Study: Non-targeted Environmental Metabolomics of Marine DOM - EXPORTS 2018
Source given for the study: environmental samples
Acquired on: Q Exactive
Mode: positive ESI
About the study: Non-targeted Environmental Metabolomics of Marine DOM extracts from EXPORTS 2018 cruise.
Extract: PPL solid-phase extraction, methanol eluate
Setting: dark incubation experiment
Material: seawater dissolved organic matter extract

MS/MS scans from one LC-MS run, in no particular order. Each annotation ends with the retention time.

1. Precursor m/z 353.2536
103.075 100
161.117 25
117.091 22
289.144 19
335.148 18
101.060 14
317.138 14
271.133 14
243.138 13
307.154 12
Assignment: C17H37O7+; most likely C17H36O7 as [M+H]+. No structure assigned. Observed at 5.81 min.
Peaks:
101.060 = C5H9O2+
103.075 = C5H11O2+
117.091 = C6H13O2+
161.117 = C8H17O3+

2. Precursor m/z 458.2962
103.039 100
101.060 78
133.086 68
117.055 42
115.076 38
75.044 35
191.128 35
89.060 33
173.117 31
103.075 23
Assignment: C20H44NO10+; most likely C20H40O10 as [M+NH4]+. No structure assigned. Class: Carboxylic acids and derivatives. Observed at 5.67 min.
Peaks:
75.044 = C3H7O2+
89.060 = C4H9O2+
101.060 = C5H9O2+
103.039 = C4H7O3+
103.075 = C5H11O2+
115.076 = C6H11O2+
117.055 = C5H9O3+
133.086 = C6H13O3+
173.117 = C9H17O3+
191.128 = C9H19O4+

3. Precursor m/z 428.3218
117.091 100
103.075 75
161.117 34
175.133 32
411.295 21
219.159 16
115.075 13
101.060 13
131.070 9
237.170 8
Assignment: C20H46NO8+; most likely C20H42O8 as [M+NH4]+. No structure assigned. Class: Glycerolipids. Observed at 6.32 min.
Peaks:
101.060 = C5H9O2+
103.075 = C5H11O2+
115.075 = C6H11O2+
117.091 = C6H13O2+
131.070 = C6H11O3+
161.117 = C8H17O3+
175.133 = C9H19O3+
219.159 = C11H23O4+
237.170 = C11H25O5+
411.295 = C20H43O8+ loss of NH3

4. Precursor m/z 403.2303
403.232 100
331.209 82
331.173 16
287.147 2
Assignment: C18H36NaO8+; most likely C18H36O8 as [M+Na]+. No structure assigned. Class: Carboxylic acids and derivatives. Observed at 6.32 min.
Possible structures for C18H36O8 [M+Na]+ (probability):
CCC(C)COCCOCCOCCOCCOCCOCCC(=O)O, p=0.27
CCCCCOCCOCCOCCOCCOCCOCCC(=O)O, p=0.22
CC(O)COC(C)COC(C)COC(C)COC(C)COCCC(=O)O, p=0.05
not listed, p=0.46
Peaks:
331.173 = C14H28NaO7+ loss of C4H8O
331.209 = C15H32NaO6+ loss of C3H4O2
403.232 = C18H36NaO8+ (precursor)

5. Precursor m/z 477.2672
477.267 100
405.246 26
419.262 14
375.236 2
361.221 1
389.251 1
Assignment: C21H42NaO10+; most likely C21H42O10 as [M+Na]+. No structure assigned. Another ion of the same compound would help confirm this. Observed at 6.09 min.
Peaks:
361.221 = C16H34NaO7+
375.236 = C17H36NaO7+
405.246 = C18H38NaO8+ loss of C3H4O2
419.262 = C19H40NaO8+ loss of C2H2O2
477.267 = C21H42NaO10+ (precursor)

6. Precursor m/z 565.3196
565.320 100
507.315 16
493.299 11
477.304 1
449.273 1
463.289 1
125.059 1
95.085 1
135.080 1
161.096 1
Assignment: C25H50NaO12+; most likely C25H50O12 as [M+Na]+. No structure assigned. Another ion of the same compound would help confirm this. Observed at 6.30 min.
Peaks:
95.085 = C7H11+
125.059 = C7H9O2+
449.273 = C20H42NaO9+
463.289 = C21H44NaO9+
477.304 = C22H46NaO9+ loss of C3H4O3
493.299 = C22H46NaO10+ loss of C3H4O2
507.315 = C23H48NaO10+ loss of C2H2O2
565.320 = C25H50NaO12+ (precursor)

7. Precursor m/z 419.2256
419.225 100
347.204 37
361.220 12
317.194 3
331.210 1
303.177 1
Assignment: C18H36NaO9+; most likely C18H36O9 as [M+Na]+. No structure assigned. Observed at 5.37 min.
Peaks:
317.194 = C14H30NaO6+
347.204 = C15H32NaO7+ loss of C3H4O2
361.220 = C16H34NaO7+ loss of C2H2O2
419.225 = C18H36NaO9+ (precursor)

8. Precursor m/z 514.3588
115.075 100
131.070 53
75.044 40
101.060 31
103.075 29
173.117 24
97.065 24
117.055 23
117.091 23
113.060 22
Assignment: C24H52NO10+; most likely C24H48O10 as [M+NH4]+. No structure assigned. Observed at 6.66 min.
Peaks:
75.044 = C3H7O2+
97.065 = C6H9O+
101.060 = C5H9O2+
103.075 = C5H11O2+
113.060 = C6H9O2+
115.075 = C6H11O2+
117.055 = C5H9O3+
117.091 = C6H13O2+
131.070 = C6H11O3+
173.117 = C9H17O3+

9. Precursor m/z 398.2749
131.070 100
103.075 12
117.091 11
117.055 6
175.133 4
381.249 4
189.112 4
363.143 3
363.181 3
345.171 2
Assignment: C18H40NO8+; most likely C18H36O8 as [M+NH4]+. No structure assigned. Class: Organooxygen compounds. Observed at 6.33 min.
Possible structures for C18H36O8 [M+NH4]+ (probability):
CC(O)COC(C)COC(C)COC(C)COC(C)COC(C)C(=O)O (in silico), p=0.14
CC(O)COC(C)COC(C)COC(C)C(=O)OC(C)COC(C)CO, p=0.05
not listed, p=0.81
Peaks:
103.075 = C5H11O2+
117.055 = C5H9O3+
117.091 = C6H13O2+
131.070 = C6H11O3+
175.133 = C9H19O3+
381.249 = C18H37O8+ loss of NH3

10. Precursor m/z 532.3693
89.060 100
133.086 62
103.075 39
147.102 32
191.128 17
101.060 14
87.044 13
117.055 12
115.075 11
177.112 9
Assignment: C24H54NO11+; most likely C24H50O11 as [M+NH4]+. No structure assigned. Class: Organooxygen compounds. Observed at 5.67 min.
Possible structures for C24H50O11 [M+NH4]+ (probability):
COCCOCCOCCOCCOCCOCCOCCOCCOCCOCCOC(C)C, p=0.11
not listed, p=0.89
Peaks:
87.044 = C4H7O2+
89.060 = C4H9O2+
101.060 = C5H9O2+
103.075 = C5H11O2+
115.075 = C6H11O2+
117.055 = C5H9O3+
133.086 = C6H13O3+
147.102 = C7H15O3+
177.112 = C8H17O4+
191.128 = C9H19O4+

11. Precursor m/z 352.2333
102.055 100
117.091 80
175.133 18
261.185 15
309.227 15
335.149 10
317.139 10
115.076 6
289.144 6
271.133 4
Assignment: C16H34NO7+; most likely C16H33NO7 as [M+H]+. No structure assigned. Class: Carboxylic acids and derivatives. Observed at 5.74 min.
Peaks:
102.055 = C4H8NO2+
115.076 = C6H11O2+
117.091 = C6H13O2+
175.133 = C9H19O3+
309.227 = C15H33O6+ loss of HNCO

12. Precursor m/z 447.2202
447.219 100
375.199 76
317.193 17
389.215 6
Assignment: C19H36NaO10+; most likely C19H36O10 as [M+Na]+. No structure assigned. Class: Carboxylic acids and derivatives. Observed at 6.15 min.
Possible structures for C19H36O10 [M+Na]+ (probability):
C=COCCOCCOCCOCCOCCOCCOCCOCCC(=O)O, p=0.28
not listed, p=0.72
Peaks:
317.193 = C14H30NaO6+
375.199 = C16H32NaO8+ loss of C3H4O2
389.215 = C17H34NaO8+ loss of C2H2O2
447.219 = C19H36NaO10+ (precursor)

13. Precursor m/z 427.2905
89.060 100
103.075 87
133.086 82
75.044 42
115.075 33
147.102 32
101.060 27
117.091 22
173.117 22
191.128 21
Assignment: C20H43O9+; most likely C20H42O9 as [M+H]+. No structure assigned. Class: Organooxygen compounds. Observed at 5.40 min.
Peaks:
75.044 = C3H7O2+
89.060 = C4H9O2+
101.060 = C5H9O2+
103.075 = C5H11O2+
115.075 = C6H11O2+
117.091 = C6H13O2+
133.086 = C6H13O3+
147.102 = C7H15O3+
173.117 = C9H17O3+
191.128 = C9H19O4+

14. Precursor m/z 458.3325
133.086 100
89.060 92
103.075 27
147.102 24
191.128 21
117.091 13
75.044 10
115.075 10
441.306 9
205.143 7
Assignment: C21H48NO9+; most likely C21H44O9 as [M+NH4]+. No structure assigned. Class: Organooxygen compounds. Observed at 6.10 min.
Peaks:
75.044 = C3H7O2+
89.060 = C4H9O2+
103.075 = C5H11O2+
115.075 = C6H11O2+
117.091 = C6H13O2+
133.086 = C6H13O3+
147.102 = C7H15O3+
191.128 = C9H19O4+
205.143 = C10H21O4+
441.306 = C21H45O9+ loss of NH3

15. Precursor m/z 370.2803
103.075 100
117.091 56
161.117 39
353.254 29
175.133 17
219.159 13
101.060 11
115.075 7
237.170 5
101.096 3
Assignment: C17H40NO7+; most likely C17H36O7 as [M+NH4]+. No structure assigned. Class: Organooxygen compounds. Observed at 5.68 min.
Possible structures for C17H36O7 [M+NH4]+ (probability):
CC(O)COC(C)COC(C)COC(C)COC(C)COCCO (in silico), p=0.07
OCCCOCCCOCCCOCCCOCCOCCCO (in silico), p=0.03
not listed, p=0.90
Peaks:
101.060 = C5H9O2+
103.075 = C5H11O2+
115.075 = C6H11O2+
117.091 = C6H13O2+
161.117 = C8H17O3+
175.133 = C9H19O3+
237.170 = C11H25O5+
353.254 = C17H37O7+ loss of NH3

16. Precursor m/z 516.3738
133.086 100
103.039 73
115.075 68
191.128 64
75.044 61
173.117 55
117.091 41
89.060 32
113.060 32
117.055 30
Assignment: C24H54NO10+; most likely C24H50O10 as [M+NH4]+. No structure assigned. Observed at 6.35 min.
Peaks:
75.044 = C3H7O2+
89.060 = C4H9O2+
103.039 = C4H7O3+
113.060 = C6H9O2+
115.075 = C6H11O2+
117.055 = C5H9O3+
117.091 = C6H13O2+
133.086 = C6H13O3+
173.117 = C9H17O3+
191.128 = C9H19O4+

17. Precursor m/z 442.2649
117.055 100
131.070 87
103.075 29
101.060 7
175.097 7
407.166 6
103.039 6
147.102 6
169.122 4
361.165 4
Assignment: C19H40NO10+; most likely C19H36O10 as [M+NH4]+. No structure assigned. Class: Carboxylic acids and derivatives. Observed at 6.19 min.
Peaks:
101.060 = C5H9O2+
103.039 = C4H7O3+
103.075 = C5H11O2+
117.055 = C5H9O3+
131.070 = C6H11O3+
147.102 = C7H15O3+
175.097 = C8H15O4+

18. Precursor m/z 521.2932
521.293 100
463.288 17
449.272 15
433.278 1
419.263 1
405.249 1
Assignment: C23H46NaO11+; most likely C23H46O11 as [M+Na]+. No structure assigned. Another ion of the same compound would help confirm this. Observed at 6.20 min.
Peaks:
405.249 = C20H37O8+
419.263 = C21H39O8+
433.278 = C20H42NaO8+ loss of C3H4O3
449.272 = C20H42NaO9+ loss of C3H4O2
463.288 = C21H44NaO9+ loss of C2H2O2
521.293 = C23H46NaO11+ (precursor)

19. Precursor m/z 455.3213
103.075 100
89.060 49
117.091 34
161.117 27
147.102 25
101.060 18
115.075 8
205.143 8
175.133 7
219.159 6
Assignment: C22H47O9+; most likely C22H46O9 as [M+H]+. No structure assigned. Class: Organooxygen compounds. Observed at 6.49 min.
Possible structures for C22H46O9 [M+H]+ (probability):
OCCCOCCCOCCCOCCCOCCCOCCCOCCOCCO (in silico), p=0.06
CC(CO)OCC(C)OCC(C)OCC(C)OCC(C)OCC(C)OCCOCCO (in silico), p=0.05
not listed, p=0.89
Peaks:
89.060 = C4H9O2+
101.060 = C5H9O2+
103.075 = C5H11O2+
115.075 = C6H11O2+
117.091 = C6H13O2+
147.102 = C7H15O3+
161.117 = C8H17O3+
175.133 = C9H19O3+
205.143 = C10H21O4+
219.159 = C11H23O4+

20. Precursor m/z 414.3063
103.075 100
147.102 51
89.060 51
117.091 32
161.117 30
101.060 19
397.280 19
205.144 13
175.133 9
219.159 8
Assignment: C19H44NO8+; most likely C19H40O8 as [M+NH4]+. No structure assigned. Class: Organooxygen compounds. Observed at 5.85 min.
Peaks:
89.060 = C4H9O2+
101.060 = C5H9O2+
103.075 = C5H11O2+
117.091 = C6H13O2+
147.102 = C7H15O3+
161.117 = C8H17O3+
175.133 = C9H19O3+
205.144 = C10H21O4+
219.159 = C11H23O4+
397.280 = C19H41O8+ loss of NH3

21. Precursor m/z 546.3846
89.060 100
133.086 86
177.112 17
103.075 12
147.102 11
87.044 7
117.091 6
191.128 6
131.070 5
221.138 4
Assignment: C25H56NO11+; most likely C25H52O11 as [M+NH4]+. No structure assigned. Class: Organooxygen compounds. Observed at 6.34 min.
Possible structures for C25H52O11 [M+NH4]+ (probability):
CC(CO)OCC(C)OCC(C)OCC(C)OCC(C)OCCOCCOCCOCCOCCO (in silico), p=0.11
CC(O)COC(C)COC(C)COC(C)COC(C)COCCOCCOCCOCCOCCO (in silico), p=0.05
not listed, p=0.84
Peaks:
87.044 = C4H7O2+
89.060 = C4H9O2+
103.075 = C5H11O2+
117.091 = C6H13O2+
131.070 = C6H11O3+
133.086 = C6H13O3+
147.102 = C7H15O3+
177.112 = C8H17O4+
191.128 = C9H19O4+

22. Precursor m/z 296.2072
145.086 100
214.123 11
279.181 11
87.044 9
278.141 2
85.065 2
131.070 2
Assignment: C13H30NO6+; most likely C13H26O6 as [M+NH4]+. No structure assigned. Observed at 5.89 min.
Peaks:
87.044 = C4H7O2+
145.086 = C7H13O3+
279.181 = C13H27O6+ loss of NH3

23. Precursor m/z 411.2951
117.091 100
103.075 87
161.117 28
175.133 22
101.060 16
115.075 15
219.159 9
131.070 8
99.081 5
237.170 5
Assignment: C20H43O8+; most likely C20H42O8 as [M+H]+. No structure assigned. Observed at 6.31 min.
Possible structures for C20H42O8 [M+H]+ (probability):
CC(O)COC(C)COC(C)COC(C)COC(C)COC(C)COCCO (in silico), p=0.06
CC(CO)OCC(C)OCC(C)OCC(C)OCC(C)OCC(C)OCCO (in silico), p=0.05
CCOCC(O)COC(C)COC(C)COC(C)COC(C)COC(C)CO, p=0.03
not listed, p=0.86
Peaks:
99.081 = C6H11O+
101.060 = C5H9O2+
103.075 = C5H11O2+
115.075 = C6H11O2+
117.091 = C6H13O2+
131.070 = C6H11O3+
161.117 = C8H17O3+
175.133 = C9H19O3+
219.159 = C11H23O4+
237.170 = C11H25O5+

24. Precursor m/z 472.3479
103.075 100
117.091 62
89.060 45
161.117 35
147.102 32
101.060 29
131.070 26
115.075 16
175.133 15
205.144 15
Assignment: C22H50NO9+; most likely C22H46O9 as [M+NH4]+. No structure assigned. Class: Organooxygen compounds. Observed at 6.35 min.
Peaks:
89.060 = C4H9O2+
101.060 = C5H9O2+
103.075 = C5H11O2+
115.075 = C6H11O2+
117.091 = C6H13O2+
131.070 = C6H11O3+
147.102 = C7H15O3+
161.117 = C8H17O3+
175.133 = C9H19O3+
205.144 = C10H21O4+

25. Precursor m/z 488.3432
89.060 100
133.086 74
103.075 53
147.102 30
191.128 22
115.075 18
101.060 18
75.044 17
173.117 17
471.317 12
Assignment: C22H50NO10+; most likely C22H46O10 as [M+NH4]+. No structure assigned. Class: Organooxygen compounds. Observed at 5.50 min.
Peaks:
75.044 = C3H7O2+
89.060 = C4H9O2+
101.060 = C5H9O2+
103.075 = C5H11O2+
115.075 = C6H11O2+
133.086 = C6H13O3+
147.102 = C7H15O3+
173.117 = C9H17O3+
191.128 = C9H19O4+
471.317 = C22H47O10+ loss of NH3

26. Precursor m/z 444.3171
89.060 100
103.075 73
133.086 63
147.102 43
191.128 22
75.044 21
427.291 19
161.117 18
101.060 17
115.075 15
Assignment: C20H46NO9+; most likely C20H42O9 as [M+NH4]+. No structure assigned. Class: Organooxygen compounds. Observed at 5.41 min.
Peaks:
75.044 = C3H7O2+
89.060 = C4H9O2+
101.060 = C5H9O2+
103.075 = C5H11O2+
115.075 = C6H11O2+
133.086 = C6H13O3+
147.102 = C7H15O3+
161.117 = C8H17O3+
191.128 = C9H19O4+
427.291 = C20H43O9+ loss of NH3

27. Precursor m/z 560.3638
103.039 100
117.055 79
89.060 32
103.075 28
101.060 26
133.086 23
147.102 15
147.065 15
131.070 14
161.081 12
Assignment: C25H54NO12+; most likely C25H50O12 as [M+NH4]+. No structure assigned. Observed at 6.35 min.
Possible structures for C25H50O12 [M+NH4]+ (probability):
COC(=O)CCOCCOCCOCCOCCOCCOCCOCCOCCOCCOC(C)C, p=0.17
CCCCOCCOCCOCCOCCOCCOCCOCCOCCOCCOCC(=O)OC, p=0.06
CCOCCOCCOCCOCCOCCOCCOCCOCCOCCOCCC(=O)OCC, p=0.04
CC(C)(C)OC(=O)CCOCCOCCOCCOCCOCCOCCOCCOCCOCCO, p=0.04
not listed, p=0.69
Peaks:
89.060 = C4H9O2+
101.060 = C5H9O2+
103.039 = C4H7O3+
103.075 = C5H11O2+
117.055 = C5H9O3+
131.070 = C6H11O3+
133.086 = C6H13O3+
147.065 = C6H11O4+
147.102 = C7H15O3+
161.081 = C7H13O4+

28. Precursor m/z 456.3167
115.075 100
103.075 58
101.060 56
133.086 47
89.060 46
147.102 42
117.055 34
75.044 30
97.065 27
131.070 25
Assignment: C21H46NO9+; most likely C21H42O9 as [M+NH4]+. No structure assigned. Observed at 6.06 min.
Peaks:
75.044 = C3H7O2+
89.060 = C4H9O2+
97.065 = C6H9O+
101.060 = C5H9O2+
103.075 = C5H11O2+
115.075 = C6H11O2+
117.055 = C5H9O3+
131.070 = C6H11O3+
133.086 = C6H13O3+
147.102 = C7H15O3+

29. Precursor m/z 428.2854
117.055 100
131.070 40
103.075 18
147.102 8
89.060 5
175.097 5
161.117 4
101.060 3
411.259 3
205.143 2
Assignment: C19H42NO9+; most likely C19H38O9 as [M+NH4]+. No structure assigned. Class: Carboxylic acids and derivatives. Observed at 5.84 min.
Peaks:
89.060 = C4H9O2+
103.075 = C5H11O2+
117.055 = C5H9O3+
131.070 = C6H11O3+
147.102 = C7H15O3+
161.117 = C8H17O3+
175.097 = C8H15O4+

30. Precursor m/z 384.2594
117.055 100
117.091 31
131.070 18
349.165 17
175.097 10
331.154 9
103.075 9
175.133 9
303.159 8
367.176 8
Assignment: C17H38NO8+; most likely C17H34O8 as [M+NH4]+. No structure assigned. Class: Carboxylic acids and derivatives. Observed at 5.99 min.
Peaks:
103.075 = C5H11O2+
117.055 = C5H9O3+
117.091 = C6H13O2+
131.070 = C6H11O3+
175.097 = C8H15O4+
175.133 = C9H19O3+

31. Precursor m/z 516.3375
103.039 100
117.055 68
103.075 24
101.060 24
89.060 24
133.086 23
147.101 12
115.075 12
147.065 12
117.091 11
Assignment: C23H50NO11+; most likely C23H46O11 as [M+NH4]+. No structure assigned. Observed at 6.29 min.
Peaks:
89.060 = C4H9O2+
101.060 = C5H9O2+
103.039 = C4H7O3+
103.075 = C5H11O2+
115.075 = C6H11O2+
117.055 = C5H9O3+
117.091 = C6H13O2+
133.086 = C6H13O3+
147.065 = C6H11O4+
147.101 = C7H15O3+

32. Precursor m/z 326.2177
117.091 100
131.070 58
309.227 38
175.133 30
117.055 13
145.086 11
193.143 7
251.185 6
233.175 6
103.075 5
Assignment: C14H32NO7+; most likely C14H28O7 as [M+NH4]+. No structure assigned. Observed at 5.35 min.
Peaks:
103.075 = C5H11O2+
117.055 = C5H9O3+
117.091 = C6H13O2+
131.070 = C6H11O3+
145.086 = C7H13O3+
175.133 = C9H19O3+
193.143 = C9H21O4+
233.175 = C12H25O4+ loss of C2H7NO3
251.185 = C12H27O5+ loss of C2H5NO2

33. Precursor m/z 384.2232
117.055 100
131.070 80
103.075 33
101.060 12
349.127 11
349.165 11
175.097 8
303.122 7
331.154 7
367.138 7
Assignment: C16H34NO9+; most likely C16H30O9 as [M+NH4]+. No structure assigned. Class: Carboxylic acids and derivatives. Observed at 5.38 min.
Peaks:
101.060 = C5H9O2+
103.075 = C5H11O2+
117.055 = C5H9O3+
131.070 = C6H11O3+
175.097 = C8H15O4+

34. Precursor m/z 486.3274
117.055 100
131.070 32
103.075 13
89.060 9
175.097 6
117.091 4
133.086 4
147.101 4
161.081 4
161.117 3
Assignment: C22H48NO10+; most likely C22H44O10 as [M+NH4]+. No structure assigned. Class: Carboxylic acids and derivatives. Observed at 6.67 min.
Possible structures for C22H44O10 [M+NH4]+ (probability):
COCCOCCOCCOCCOCCOCCOCCOCCC(=O)OC(C)(C)C, p=0.16
CCCCOCCOCCOCCOCCOCCOCCOCCOCCC(=O)OC, p=0.11
CCOC(=O)CCOCCOCCOCCOCCOCCOCCOCCOC(C)C, p=0.05
not listed, p=0.68
Peaks:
89.060 = C4H9O2+
103.075 = C5H11O2+
117.055 = C5H9O3+
117.091 = C6H13O2+
131.070 = C6H11O3+
175.097 = C8H15O4+

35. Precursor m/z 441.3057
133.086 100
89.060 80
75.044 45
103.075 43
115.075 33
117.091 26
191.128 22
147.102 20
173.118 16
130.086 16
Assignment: C21H45O9+; most likely C21H44O9 as [M+H]+. No structure assigned. Observed at 6.05 min.
Peaks:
75.044 = C3H7O2+
89.060 = C4H9O2+
103.075 = C5H11O2+
115.075 = C6H11O2+
117.091 = C6H13O2+
133.086 = C6H13O3+
147.102 = C7H15O3+
173.118 = C9H17O3+
191.128 = C9H19O4+

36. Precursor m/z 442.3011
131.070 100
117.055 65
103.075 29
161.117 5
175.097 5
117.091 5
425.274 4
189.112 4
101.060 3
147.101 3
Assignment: C20H44NO9+; most likely C20H40O9 as [M+NH4]+. No structure assigned. Observed at 6.51 min.
Peaks:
103.075 = C5H11O2+
117.055 = C5H9O3+
117.091 = C6H13O2+
131.070 = C6H11O3+
161.117 = C8H17O3+
175.097 = C8H15O4+

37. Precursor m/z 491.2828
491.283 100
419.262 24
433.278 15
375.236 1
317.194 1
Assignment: C22H44NaO10+; most likely C22H44O10 as [M+Na]+. No structure assigned. Class: Carboxylic acids and derivatives. Observed at 6.70 min.
Possible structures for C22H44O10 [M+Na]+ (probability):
CCC(C)COCCOCCOCCOCCOCCOCCOCCOCCC(=O)O, p=0.16
CCCCCOCCOCCOCCOCCOCCOCCOCCOCCC(=O)O, p=0.03
not listed, p=0.81
Peaks:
375.236 = C17H36NaO7+
419.262 = C19H40NaO8+ loss of C3H4O2
433.278 = C20H42NaO8+ loss of C2H2O2
491.283 = C22H44NaO10+ (precursor)

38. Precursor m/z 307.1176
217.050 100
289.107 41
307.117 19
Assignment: C16H19O6+; most likely C16H18O6 as [M+H]+. No structure assigned. Observed at 6.68 min.
Peaks:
217.050 = C12H9O4+ loss of C4H10O2
289.107 = C16H17O5+ loss of H2O
307.117 = C16H19O6+ (precursor)
